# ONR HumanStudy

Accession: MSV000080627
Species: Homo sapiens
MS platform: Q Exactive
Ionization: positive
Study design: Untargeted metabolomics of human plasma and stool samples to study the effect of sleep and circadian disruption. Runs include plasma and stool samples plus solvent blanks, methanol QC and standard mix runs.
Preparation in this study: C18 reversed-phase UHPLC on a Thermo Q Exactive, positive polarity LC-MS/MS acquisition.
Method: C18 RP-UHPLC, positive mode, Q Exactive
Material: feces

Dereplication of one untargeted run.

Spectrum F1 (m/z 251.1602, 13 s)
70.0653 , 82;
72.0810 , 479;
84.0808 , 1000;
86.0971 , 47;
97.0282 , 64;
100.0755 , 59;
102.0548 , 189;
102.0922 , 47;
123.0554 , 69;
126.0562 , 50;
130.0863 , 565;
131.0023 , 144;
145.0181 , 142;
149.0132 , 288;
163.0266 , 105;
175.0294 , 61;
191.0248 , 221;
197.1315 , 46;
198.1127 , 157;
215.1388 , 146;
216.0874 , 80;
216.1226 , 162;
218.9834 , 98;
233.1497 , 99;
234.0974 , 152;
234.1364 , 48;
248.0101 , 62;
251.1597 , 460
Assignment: Ion C10H23N2O5+, likely [M+H]+ of C10H22N2O5; structure open.
Peaks: 251.1597 C10H23N2O5+ (precursor); 233.1497 C10H21N2O4+ (loss of H2O); 216.1226 C10H18NO4+ (loss of H2O + NH3); 215.1388 C10H19N2O3+ (loss of 2 H2O); 198.1127 C10H16NO3+ (loss of 2 H2O + NH3); 130.0863 C6H12NO2+; 123.0554 C6H7N2O+; 102.0922 C5H12NO+; 102.0548 C4H8NO2+; 100.0755 C5H10NO+; 97.0282 C5H5O2+; 86.0971 C5H12N+; 84.0808 C5H10N+; 72.0810 C4H10N+; 70.0653 C4H8N+

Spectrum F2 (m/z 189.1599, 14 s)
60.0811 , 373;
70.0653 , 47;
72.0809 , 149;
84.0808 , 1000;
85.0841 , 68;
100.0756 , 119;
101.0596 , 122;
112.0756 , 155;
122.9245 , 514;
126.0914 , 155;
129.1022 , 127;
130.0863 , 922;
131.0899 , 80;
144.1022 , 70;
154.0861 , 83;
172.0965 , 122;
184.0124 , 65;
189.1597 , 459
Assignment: Ion formula C9H21N2O2+; adduct and structure open. Class: Carboxylic acids and derivatives.
Peaks: 189.1597 C9H21N2O2+ (precursor); 144.1022 C7H14NO2+ (loss of C2H7N); 130.0863 C6H12NO2+ (loss of C3H9N); 129.1022 C6H13N2O+ (loss of C3H8O); 126.0914 C7H12NO+ (loss of C2H9NO); 112.0756 C6H10NO+ (loss of C3H11NO); 101.0596 C5H9O2+ (loss of C4H12N2); 100.0756 C5H10NO+ (loss of C4H11NO); 84.0808 C5H10N+; 72.0809 C4H10N+; 70.0653 C4H8N+; 60.0811 C3H10N+

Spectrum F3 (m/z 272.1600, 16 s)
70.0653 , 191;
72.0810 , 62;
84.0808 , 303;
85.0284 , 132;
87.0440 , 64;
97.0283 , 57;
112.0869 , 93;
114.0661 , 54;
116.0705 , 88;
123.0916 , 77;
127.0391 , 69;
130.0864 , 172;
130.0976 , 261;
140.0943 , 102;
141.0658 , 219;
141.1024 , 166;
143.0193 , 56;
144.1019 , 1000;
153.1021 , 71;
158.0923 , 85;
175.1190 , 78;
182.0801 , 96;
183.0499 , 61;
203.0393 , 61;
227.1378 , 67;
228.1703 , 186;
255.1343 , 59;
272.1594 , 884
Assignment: Ion C12H22N3O4+, likely [M+H]+ of C12H21N3O4; structure open.
Peaks: 272.1594 C12H22N3O4+ (precursor); 255.1343 C12H19N2O4+ (loss of NH3); 228.1703 C11H22N3O2+ (loss of CO2); 227.1378 C11H19N2O3+ (loss of CH3NO); 182.0801 C9H12NO3+ (loss of C3H10N2O); 158.0923 C6H12N3O2+; 153.1021 C8H13N2O+; 144.1019 C7H14NO2+; 141.1024 C7H13N2O+; 141.0658 C6H9N2O2+; 130.0976 C5H12N3O+; 130.0864 C6H12NO2+; 127.0391 C6H7O3+; 116.0705 C5H10NO2+; 114.0661 C4H8N3O+; 112.0869 C5H10N3+; 97.0283 C5H5O2+; 87.0440 C4H7O2+; 85.0284 C4H5O2+; 84.0808 C5H10N+; 72.0810 C4H10N+; 70.0653 C4H8N+

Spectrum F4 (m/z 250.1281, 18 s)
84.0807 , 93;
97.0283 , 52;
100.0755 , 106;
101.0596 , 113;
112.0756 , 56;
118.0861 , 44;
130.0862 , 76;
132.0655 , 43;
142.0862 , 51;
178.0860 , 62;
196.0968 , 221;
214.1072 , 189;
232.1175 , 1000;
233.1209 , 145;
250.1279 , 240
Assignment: Level 3: related to the [M+H]+ ion of a known compound, CC(CO)NC(C=O)C(O)C(O)C(O)CO, with +C (+12.0000 Da). So [M+H]+ of C10H19NO6. The scaffold is a hypothesis.
Peaks: 250.1279 C10H20NO6+ (precursor); 232.1175 C10H18NO5+ (loss of H2O); 214.1072 C10H16NO4+ (loss of 2 H2O); 196.0968 C10H14NO3+ (loss of 3 H2O); 178.0860 C10H12NO2+ (loss of H8O4); 142.0862 C7H12NO2+; 130.0862 C6H12NO2+; 118.0861 C5H12NO2+; 112.0756 C6H10NO+; 100.0755 C5H10NO+; 97.0283 C5H5O2+; 84.0807 C5H10N+

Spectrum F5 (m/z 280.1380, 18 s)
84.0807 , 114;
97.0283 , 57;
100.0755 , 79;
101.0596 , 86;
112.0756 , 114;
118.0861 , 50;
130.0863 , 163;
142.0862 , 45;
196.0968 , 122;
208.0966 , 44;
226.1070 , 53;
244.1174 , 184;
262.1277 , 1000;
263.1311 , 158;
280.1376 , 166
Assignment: Level 3: related to the [M+H]+ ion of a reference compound, CC(CO)NC(C=O)C(O)C(O)C(O)CO, with +C2H2O (+42.0106 Da). Formula C11H21NO7, [M+H]+. Treat the relationship as a lead only.
Peaks: 280.1376 C11H22NO7+ (precursor); 262.1277 C11H20NO6+ (loss of H2O); 244.1174 C11H18NO5+ (loss of 2 H2O); 226.1070 C11H16NO4+ (loss of 3 H2O); 208.0966 C11H14NO3+ (loss of H8O4); 196.0968 C10H14NO3+ (loss of CH8O4); 142.0862 C7H12NO2+; 130.0863 C6H12NO2+; 118.0861 C5H12NO2+; 112.0756 C6H10NO+; 100.0755 C5H10NO+; 97.0283 C5H5O2+; 84.0807 C5H10N+

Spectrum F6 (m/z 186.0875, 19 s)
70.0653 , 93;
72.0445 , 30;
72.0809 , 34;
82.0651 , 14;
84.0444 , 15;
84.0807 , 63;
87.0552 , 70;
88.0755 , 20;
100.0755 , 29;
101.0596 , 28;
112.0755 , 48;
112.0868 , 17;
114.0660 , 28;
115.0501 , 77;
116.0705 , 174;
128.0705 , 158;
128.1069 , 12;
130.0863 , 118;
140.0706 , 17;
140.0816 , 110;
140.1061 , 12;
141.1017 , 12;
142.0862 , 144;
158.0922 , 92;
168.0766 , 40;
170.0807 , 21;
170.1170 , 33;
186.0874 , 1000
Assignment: Tentative composition C7H12N3O3+.
Peaks: 186.0874 C7H12N3O3+ (precursor); 168.0766 C7H10N3O2+ (loss of H2O); 158.0922 C6H12N3O2+ (loss of CO); 140.0816 C6H10N3O+ (loss of CH2O2); 130.0863 C6H12NO2+ (loss of CN2O); 128.0705 C6H10NO2+ (loss of CH2N2O); 116.0705 C5H10NO2+ (loss of C2H2N2O); 115.0501 C4H7N2O2+ (loss of C3H5NO); 114.0660 C4H8N3O+ (loss of C3H4O2); 112.0868 C5H10N3+ (loss of C2H2O3); 112.0755 C6H10NO+ (loss of CH2N2O2); 101.0596 C5H9O2+ (loss of C2H3N3O); 100.0755 C5H10NO+ (loss of C2H2N2O2); 88.0755 C4H10NO+ (loss of C3H2N2O2); 87.0552 C3H7N2O+ (loss of C4H5NO2); 84.0807 C5H10N+; 84.0444 C4H6NO+; 82.0651 C5H8N+; 72.0809 C4H10N+; 72.0445 C3H6NO+; 70.0653 C4H8N+

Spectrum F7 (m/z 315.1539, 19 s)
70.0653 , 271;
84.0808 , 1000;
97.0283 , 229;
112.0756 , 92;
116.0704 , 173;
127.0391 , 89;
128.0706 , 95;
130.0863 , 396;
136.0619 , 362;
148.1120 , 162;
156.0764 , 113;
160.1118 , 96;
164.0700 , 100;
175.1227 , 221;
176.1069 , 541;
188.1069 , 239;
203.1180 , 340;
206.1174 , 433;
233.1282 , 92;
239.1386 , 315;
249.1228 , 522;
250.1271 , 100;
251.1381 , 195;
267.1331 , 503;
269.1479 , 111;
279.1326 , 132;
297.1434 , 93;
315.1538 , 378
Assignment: Ion C14H23N2O6+, likely [M+H]+ of C14H22N2O6; structure open.
Peaks: 315.1538 C14H23N2O6+ (precursor); 297.1434 C14H21N2O5+ (loss of H2O); 279.1326 C14H19N2O4+ (loss of 2 H2O); 269.1479 C13H21N2O4+ (loss of CH2O2); 267.1331 C13H19N2O4+ (loss of CH4O2); 251.1381 C13H19N2O3+ (loss of CH2O2 + H2O); 249.1228 C13H17N2O3+ (loss of CH6O3); 239.1386 C12H19N2O3+ (loss of C2H4O3); 233.1282 C13H17N2O2+ (loss of CH6O4); 206.1174 C12H16NO2+; 203.1180 C12H15N2O+; 188.1069 C12H14NO+; 176.1069 C11H14NO+; 175.1227 C11H15N2+; 164.0700 C9H10NO2+; 160.1118 C11H14N+; 148.1120 C10H14N+; 130.0863 C6H12NO2+; 128.0706 C6H10NO2+; 127.0391 C6H7O3+; 116.0704 C5H10NO2+; 112.0756 C6H10NO+; 97.0283 C5H5O2+; 84.0808 C5H10N+; 70.0653 C4H8N+
Candidates for C14H22N2O6 [M+H]+, with the chance of each: NC(CCCCn1ccc(C(O)C(O)CO)c1C=O)C(=O)O (0.11); other (0.89)

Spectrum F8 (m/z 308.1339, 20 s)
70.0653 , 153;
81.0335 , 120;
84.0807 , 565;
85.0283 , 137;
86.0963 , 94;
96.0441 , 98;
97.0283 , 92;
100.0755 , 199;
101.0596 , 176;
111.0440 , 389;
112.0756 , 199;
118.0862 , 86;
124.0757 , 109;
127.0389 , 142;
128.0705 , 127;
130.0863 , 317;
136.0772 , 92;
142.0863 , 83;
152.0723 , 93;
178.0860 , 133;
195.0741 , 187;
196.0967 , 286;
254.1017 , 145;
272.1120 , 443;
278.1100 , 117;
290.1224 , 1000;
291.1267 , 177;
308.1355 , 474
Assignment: Ion C12H22NO8+; neutral C12H21NO8, RDBE 3; structure open.
Peaks: 308.1355 C12H22NO8+ (precursor); 290.1224 C12H20NO7+ (loss of H2O); 272.1120 C12H18NO6+ (loss of 2 H2O); 254.1017 C12H16NO5+ (loss of 3 H2O); 196.0967 C10H14NO3+; 178.0860 C10H12NO2+; 142.0863 C7H12NO2+; 130.0863 C6H12NO2+; 128.0705 C6H10NO2+; 127.0389 C6H7O3+; 124.0757 C7H10NO+; 118.0862 C5H12NO2+; 112.0756 C6H10NO+; 111.0440 C6H7O2+; 101.0596 C5H9O2+; 100.0755 C5H10NO+; 97.0283 C5H5O2+; 96.0441 C5H6NO+; 86.0963 C5H12N+; 85.0283 C4H5O2+; 84.0807 C5H10N+; 81.0335 C5H5O+; 70.0653 C4H8N+

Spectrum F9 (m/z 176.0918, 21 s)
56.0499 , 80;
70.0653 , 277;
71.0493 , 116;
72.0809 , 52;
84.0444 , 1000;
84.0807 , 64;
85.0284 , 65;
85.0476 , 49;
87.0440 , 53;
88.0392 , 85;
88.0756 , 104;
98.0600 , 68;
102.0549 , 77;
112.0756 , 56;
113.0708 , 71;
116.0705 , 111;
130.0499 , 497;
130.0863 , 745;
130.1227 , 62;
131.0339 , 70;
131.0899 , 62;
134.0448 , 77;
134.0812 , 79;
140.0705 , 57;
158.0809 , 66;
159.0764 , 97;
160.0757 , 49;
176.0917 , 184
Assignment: Ion C7H14NO4+, likely [M+H]+ of C7H13NO4; structure open.
Peaks: 176.0917 C7H14NO4+ (precursor); 158.0809 C7H12NO3+ (loss of H2O); 140.0705 C7H10NO2+ (loss of 2 H2O); 134.0812 C5H12NO3+ (loss of C2H2O); 134.0448 C4H8NO4+ (loss of C3H6); 131.0339 C5H7O4+ (loss of C2H7N); 130.0863 C6H12NO2+ (loss of CH2O2); 130.0499 C5H8NO3+ (loss of C2H6O); 116.0705 C5H10NO2+ (loss of C2H4O2); 112.0756 C6H10NO+ (loss of CH2O2 + H2O); 102.0549 C4H8NO2+ (loss of C3H6O2); 98.0600 C5H8NO+ (loss of C2H6O3); 88.0756 C4H10NO+ (loss of C3H4O3); 88.0392 C3H6NO2+ (loss of C4H8O2); 87.0440 C4H7O2+ (loss of C3H7NO2); 85.0284 C4H5O2+ (loss of C3H9NO2); 84.0807 C5H10N+ (loss of C2H4O4); 84.0444 C4H6NO+ (loss of C3H8O3); 72.0809 C4H10N+; 71.0493 C4H7O+; 70.0653 C4H8N+; 56.0499 C3H6N+

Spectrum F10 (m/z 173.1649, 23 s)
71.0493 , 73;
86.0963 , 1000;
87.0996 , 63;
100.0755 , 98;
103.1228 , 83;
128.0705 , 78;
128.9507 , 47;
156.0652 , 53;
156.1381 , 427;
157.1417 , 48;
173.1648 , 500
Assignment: Ion C9H21N2O+, likely [M+H]+ of C9H20N2O; structure open.
Peaks: 173.1648 C9H21N2O+ (precursor); 156.1381 C9H18NO+ (loss of NH3); 103.1228 C5H15N2+ (loss of C4H6O); 100.0755 C5H10NO+ (loss of C4H11N); 86.0963 C5H12N+ (loss of C4H9NO); 71.0493 C4H7O+
Candidates for C9H20N2O [M+H]+, with the chance of each: N-(5-aminopentyl)butanamide, CCCC(=O)NCCCCCN (in silico) (0.11); N-(5-aminopentyl)-2-methylpropanamide, CC(C)C(=O)NCCCCCN (0.05); other (0.84)

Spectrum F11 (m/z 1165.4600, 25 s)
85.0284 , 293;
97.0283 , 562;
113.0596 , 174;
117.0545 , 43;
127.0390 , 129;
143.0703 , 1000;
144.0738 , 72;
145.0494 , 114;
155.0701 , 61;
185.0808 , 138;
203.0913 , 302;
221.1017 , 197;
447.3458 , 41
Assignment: Unknown.

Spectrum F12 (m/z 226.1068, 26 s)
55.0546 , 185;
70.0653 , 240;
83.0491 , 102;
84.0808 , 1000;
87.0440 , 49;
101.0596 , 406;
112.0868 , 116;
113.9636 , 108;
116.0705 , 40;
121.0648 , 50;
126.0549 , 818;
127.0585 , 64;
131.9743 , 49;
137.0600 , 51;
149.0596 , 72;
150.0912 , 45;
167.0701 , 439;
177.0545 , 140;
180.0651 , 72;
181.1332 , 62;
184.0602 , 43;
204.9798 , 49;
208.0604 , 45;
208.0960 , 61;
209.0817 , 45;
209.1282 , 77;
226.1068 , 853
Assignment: Ion formula C11H16NO4+; adduct and structure open.
Peaks: 226.1068 C11H16NO4+ (precursor); 209.0817 C11H13O4+ (loss of NH3); 208.0960 C11H14NO3+ (loss of H2O); 184.0602 C8H10NO4+ (loss of C3H6); 180.0651 C9H10NO3+ (loss of C2H6O); 177.0545 C10H9O3+ (loss of CH7NO); 167.0701 C9H11O3+ (loss of C2H5NO); 150.0912 C9H12NO+ (loss of C2H4O3); 149.0596 C9H9O2+ (loss of C2H7NO2); 137.0600 C8H9O2+ (loss of C3H7NO2); 126.0549 C6H8NO2+; 121.0648 C8H9O+; 116.0705 C5H10NO2+; 101.0596 C5H9O2+; 87.0440 C4H7O2+; 84.0808 C5H10N+; 83.0491 C5H7O+; 70.0653 C4H8N+; 55.0546 C4H7+

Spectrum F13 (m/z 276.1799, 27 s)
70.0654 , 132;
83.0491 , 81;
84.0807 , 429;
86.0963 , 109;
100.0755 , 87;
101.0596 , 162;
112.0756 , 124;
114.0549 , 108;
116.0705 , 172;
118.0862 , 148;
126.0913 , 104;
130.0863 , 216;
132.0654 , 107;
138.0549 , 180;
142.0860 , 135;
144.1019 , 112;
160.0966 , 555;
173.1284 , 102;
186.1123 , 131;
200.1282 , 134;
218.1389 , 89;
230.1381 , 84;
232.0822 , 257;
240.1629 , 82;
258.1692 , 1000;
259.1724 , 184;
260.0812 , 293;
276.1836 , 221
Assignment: Ion C13H26NO5+, likely [M+H]+ of C13H25NO5; structure open.
Peaks: 276.1836 C13H26NO5+ (precursor); 258.1692 C13H24NO4+ (loss of H2O); 230.1381 C11H20NO4+ (loss of C2H6O); 218.1389 C10H20NO4+ (loss of C3H6O); 200.1282 C10H18NO3+ (loss of C3H8O2); 186.1123 C9H16NO3+ (loss of C4H10O2); 160.0966 C7H14NO3+; 144.1019 C7H14NO2+; 142.0860 C7H12NO2+; 138.0549 C7H8NO2+; 132.0654 C5H10NO3+; 130.0863 C6H12NO2+; 126.0913 C7H12NO+; 118.0862 C5H12NO2+; 116.0705 C5H10NO2+; 114.0549 C5H8NO2+; 112.0756 C6H10NO+; 101.0596 C5H9O2+; 100.0755 C5H10NO+; 86.0963 C5H12N+; 84.0807 C5H10N+; 83.0491 C5H7O+; 70.0654 C4H8N+

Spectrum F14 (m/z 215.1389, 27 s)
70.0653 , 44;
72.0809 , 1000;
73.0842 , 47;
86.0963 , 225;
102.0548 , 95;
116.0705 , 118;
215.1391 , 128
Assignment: Ion formula C10H19N2O3+; adduct and structure open. Class: Carboxylic acids and derivatives.
Peaks: 215.1391 C10H19N2O3+ (precursor); 116.0705 C5H10NO2+ (loss of C5H9NO); 102.0548 C4H8NO2+; 86.0963 C5H12N+; 72.0809 C4H10N+; 70.0653 C4H8N+

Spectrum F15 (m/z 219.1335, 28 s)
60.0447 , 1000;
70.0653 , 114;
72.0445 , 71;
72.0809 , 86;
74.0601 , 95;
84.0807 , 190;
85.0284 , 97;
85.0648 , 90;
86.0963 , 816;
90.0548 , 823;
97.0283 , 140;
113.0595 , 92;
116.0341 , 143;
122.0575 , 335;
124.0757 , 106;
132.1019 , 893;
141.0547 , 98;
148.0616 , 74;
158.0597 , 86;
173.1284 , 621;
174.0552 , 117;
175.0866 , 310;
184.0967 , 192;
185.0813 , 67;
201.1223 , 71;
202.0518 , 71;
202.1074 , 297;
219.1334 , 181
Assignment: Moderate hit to Serylleucine, CC(C)CC(NC(=O)C(N)CO)C(=O)O; C9H18N2O4 as [M+H]+. The formula is firmer than the structure. The spectrum does not separate it from Ser-Ile (CCC(C)C(NC(=O)C(N)CO)C(=O)O).
Peaks: 219.1334 C9H19N2O4+ (precursor); 202.1074 C9H16NO4+ (loss of NH3); 201.1223 C9H17N2O3+ (loss of H2O); 184.0967 C9H14NO3+ (loss of H2O + NH3); 173.1284 C8H17N2O2+ (loss of CH2O2); 132.1019 C6H14NO2+ (loss of C3H5NO2); 90.0548 C3H8NO2+; 86.0963 C5H12N+; 72.0809 C4H10N+; 70.0653 C4H8N+; 60.0447 C2H6NO+

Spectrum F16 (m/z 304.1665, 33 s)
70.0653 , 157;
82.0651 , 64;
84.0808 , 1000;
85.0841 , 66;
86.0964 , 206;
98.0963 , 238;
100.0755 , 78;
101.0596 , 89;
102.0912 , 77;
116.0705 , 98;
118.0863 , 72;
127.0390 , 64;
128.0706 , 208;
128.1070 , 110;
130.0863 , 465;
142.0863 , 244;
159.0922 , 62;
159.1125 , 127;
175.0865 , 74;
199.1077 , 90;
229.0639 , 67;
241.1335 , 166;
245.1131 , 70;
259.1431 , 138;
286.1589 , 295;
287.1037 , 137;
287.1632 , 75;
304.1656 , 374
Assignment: Ion C16H22N3O3+, likely [M+H]+ of C16H21N3O3; structure open.
Peaks: 304.1656 C16H22N3O3+ (precursor); 259.1431 C15H19N2O2+ (loss of CH3NO); 241.1335 C15H17N2O+ (loss of CH5NO2); 199.1077 C9H15N2O3+; 175.0865 C10H11N2O+; 159.1125 C7H15N2O2+; 159.0922 C10H11N2+; 142.0863 C7H12NO2+; 130.0863 C6H12NO2+; 128.1070 C7H14NO+; 128.0706 C6H10NO2+; 127.0390 C6H7O3+; 118.0863 C5H12NO2+; 116.0705 C5H10NO2+; 102.0912 C5H12NO+; 101.0596 C5H9O2+; 100.0755 C5H10NO+; 98.0963 C6H12N+; 86.0964 C5H12N+; 84.0808 C5H10N+; 82.0651 C5H8N+; 70.0653 C4H8N+

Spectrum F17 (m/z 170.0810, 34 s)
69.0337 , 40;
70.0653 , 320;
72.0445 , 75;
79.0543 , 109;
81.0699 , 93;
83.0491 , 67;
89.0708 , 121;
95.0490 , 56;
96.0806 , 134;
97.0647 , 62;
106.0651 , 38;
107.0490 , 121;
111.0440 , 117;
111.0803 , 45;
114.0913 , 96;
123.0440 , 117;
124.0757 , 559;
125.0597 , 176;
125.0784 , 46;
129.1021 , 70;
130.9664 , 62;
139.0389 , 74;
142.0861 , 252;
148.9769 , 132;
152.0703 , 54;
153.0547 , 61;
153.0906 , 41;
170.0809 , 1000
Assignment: Ion formula C8H12NO3+; adduct and structure open.
Peaks: 170.0809 C8H12NO3+ (precursor); 153.0547 C8H9O3+ (loss of NH3); 152.0703 C8H10NO2+ (loss of H2O); 142.0861 C7H12NO2+ (loss of CO); 139.0389 C7H7O3+ (loss of CH5N); 125.0597 C7H9O2+ (loss of CH3NO); 124.0757 C7H10NO+ (loss of CH2O2); 123.0440 C7H7O2+ (loss of CH5NO); 114.0913 C6H12NO+ (loss of C2O2); 111.0803 C7H11O+ (loss of CHNO2); 111.0440 C6H7O2+ (loss of C2H5NO); 107.0490 C7H7O+ (loss of CH5NO2); 106.0651 C7H8N+ (loss of CH2O2 + H2O); 97.0647 C6H9O+ (loss of C2H3NO2); 96.0806 C6H10N+ (loss of C2H2O3); 95.0490 C6H7O+ (loss of C2H5NO2); 83.0491 C5H7O+ (loss of C3H5NO2); 81.0699 C6H9+ (loss of C2H3NO3); 79.0543 C6H7+ (loss of C2H5NO3); 72.0445 C3H6NO+ (loss of C5H6O2); 70.0653 C4H8N+; 69.0337 C4H5O+

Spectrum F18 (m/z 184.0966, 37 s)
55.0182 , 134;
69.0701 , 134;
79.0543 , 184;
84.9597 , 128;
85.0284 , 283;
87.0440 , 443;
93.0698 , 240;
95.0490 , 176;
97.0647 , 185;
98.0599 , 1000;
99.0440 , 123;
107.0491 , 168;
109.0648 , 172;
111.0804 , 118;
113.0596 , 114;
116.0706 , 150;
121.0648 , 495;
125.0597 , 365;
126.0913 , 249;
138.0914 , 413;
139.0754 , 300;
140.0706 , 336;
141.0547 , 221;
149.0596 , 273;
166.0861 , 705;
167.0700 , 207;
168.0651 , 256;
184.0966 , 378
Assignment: Ion formula C9H14NO3+; adduct and structure open.
Peaks: 184.0966 C9H14NO3+ (precursor); 168.0651 C8H10NO3+ (loss of CH4); 167.0700 C9H11O3+ (loss of NH3); 166.0861 C9H12NO2+ (loss of H2O); 149.0596 C9H9O2+ (loss of H2O + NH3); 141.0547 C7H9O3+ (loss of C2H5N); 140.0706 C7H10NO2+ (loss of C2H4O); 139.0754 C8H11O2+ (loss of CH3NO); 138.0914 C8H12NO+ (loss of CH2O2); 126.0913 C7H12NO+ (loss of C2H2O2); 125.0597 C7H9O2+ (loss of C2H5NO); 121.0648 C8H9O+ (loss of CH5NO2); 116.0706 C5H10NO2+ (loss of C4H4O); 113.0596 C6H9O2+ (loss of C3H5NO); 111.0804 C7H11O+ (loss of C2H3NO2); 109.0648 C7H9O+ (loss of C2H5NO2); 107.0491 C7H7O+ (loss of C2H7NO2); 99.0440 C5H7O2+ (loss of C4H7NO); 98.0599 C5H8NO+ (loss of C4H6O2); 97.0647 C6H9O+ (loss of C3H5NO2); 95.0490 C6H7O+ (loss of C3H7NO2); 93.0698 C7H9+ (loss of C2H5NO3); 87.0440 C4H7O2+ (loss of C5H7NO); 85.0284 C4H5O2+ (loss of C5H9NO); 79.0543 C6H7+; 69.0701 C5H9+; 55.0182 C3H3O+

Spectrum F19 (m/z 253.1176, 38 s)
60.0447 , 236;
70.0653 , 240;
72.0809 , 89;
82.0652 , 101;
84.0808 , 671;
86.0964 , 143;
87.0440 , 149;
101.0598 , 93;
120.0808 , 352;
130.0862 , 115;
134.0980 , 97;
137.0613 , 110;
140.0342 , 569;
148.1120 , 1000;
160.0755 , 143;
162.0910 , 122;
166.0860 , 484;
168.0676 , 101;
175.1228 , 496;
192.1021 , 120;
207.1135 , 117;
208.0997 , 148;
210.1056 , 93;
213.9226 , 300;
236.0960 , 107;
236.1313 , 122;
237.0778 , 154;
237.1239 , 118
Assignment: Ion C12H17N2O4+, likely [M+H]+ of C12H16N2O4; structure open.
Peaks: 207.1135 C11H15N2O2+ (loss of CH2O2); 192.1021 C11H14NO2+ (loss of CH3NO2); 175.1228 C11H15N2+ (loss of CH2O4); 168.0676 C11H8N2+•; 166.0860 C9H12NO2+ (loss of C3H5NO2); 162.0910 C10H12NO+ (loss of C2H5NO3); 160.0755 C10H10NO+ (loss of C2H7NO3); 148.1120 C10H14N+; 140.0342 C6H6NO3+; 130.0862 C6H12NO2+; 120.0808 C8H10N+; 101.0598 C5H9O2+; 87.0440 C4H7O2+; 86.0964 C5H12N+; 84.0808 C5H10N+; 82.0652 C5H8N+; 72.0809 C4H10N+; 70.0653 C4H8N+; 60.0447 C2H6NO+
Candidates for C12H16N2O4 [M+H]+, with the chance of each: Ser-phe, NC(CO)C(=O)NC(Cc1ccccc1)C(=O)O (0.13); other (0.87)

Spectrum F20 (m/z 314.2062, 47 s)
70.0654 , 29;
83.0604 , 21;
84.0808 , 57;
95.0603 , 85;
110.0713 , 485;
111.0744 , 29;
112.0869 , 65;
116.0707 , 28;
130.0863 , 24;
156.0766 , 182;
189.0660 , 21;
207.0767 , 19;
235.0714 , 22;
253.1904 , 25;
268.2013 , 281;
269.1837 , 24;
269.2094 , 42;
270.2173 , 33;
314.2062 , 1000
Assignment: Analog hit: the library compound | CCCCCCCCC(=O)NC(Cc1c[nH]cn1)C(=O)O | [M+H]+ | delta +18.0106 | +H2O. That gives C15H28N3O4+. Most simply water added: a hydrated form, or a less dehydrated ion of the same compound, position undetermined. Treat the relationship as a lead only.
Peaks: 314.2062 C15H28N3O4+ (precursor); 270.2173 C14H28N3O2+ (loss of CO2); 268.2013 C14H26N3O2+ (loss of CH2O2); 253.1904 C14H25N2O2+ (loss of CH3NO2); 156.0766 C6H10N3O2+; 116.0707 C5H10NO2+; 112.0869 C5H10N3+; 110.0713 C5H8N3+; 95.0603 C5H7N2+; 84.0808 C5H10N+; 83.0604 C4H7N2+; 70.0654 C4H8N+

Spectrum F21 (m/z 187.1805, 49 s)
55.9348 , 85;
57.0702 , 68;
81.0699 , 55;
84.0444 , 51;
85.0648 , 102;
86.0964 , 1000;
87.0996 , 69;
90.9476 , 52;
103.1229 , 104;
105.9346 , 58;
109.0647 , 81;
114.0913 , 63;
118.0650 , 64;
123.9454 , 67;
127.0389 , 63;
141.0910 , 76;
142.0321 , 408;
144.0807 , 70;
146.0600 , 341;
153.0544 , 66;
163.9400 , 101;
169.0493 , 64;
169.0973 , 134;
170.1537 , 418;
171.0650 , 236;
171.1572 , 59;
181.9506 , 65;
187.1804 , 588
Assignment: Ion C10H23N2O+, likely [M+H]+ of C10H22N2O; structure open.
Peaks: 187.1804 C10H23N2O+ (precursor); 170.1537 C10H20NO+ (loss of NH3); 114.0913 C6H12NO+ (loss of C4H11N); 103.1229 C5H15N2+ (loss of C5H8O); 86.0964 C5H12N+; 85.0648 C5H9O+; 84.0444 C4H6NO+; 81.0699 C6H9+; 57.0702 C4H9+

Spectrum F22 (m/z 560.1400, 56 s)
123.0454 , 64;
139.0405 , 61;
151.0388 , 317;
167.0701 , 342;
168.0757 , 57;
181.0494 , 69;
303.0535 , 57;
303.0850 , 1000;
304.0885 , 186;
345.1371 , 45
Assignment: No confident match or formula.
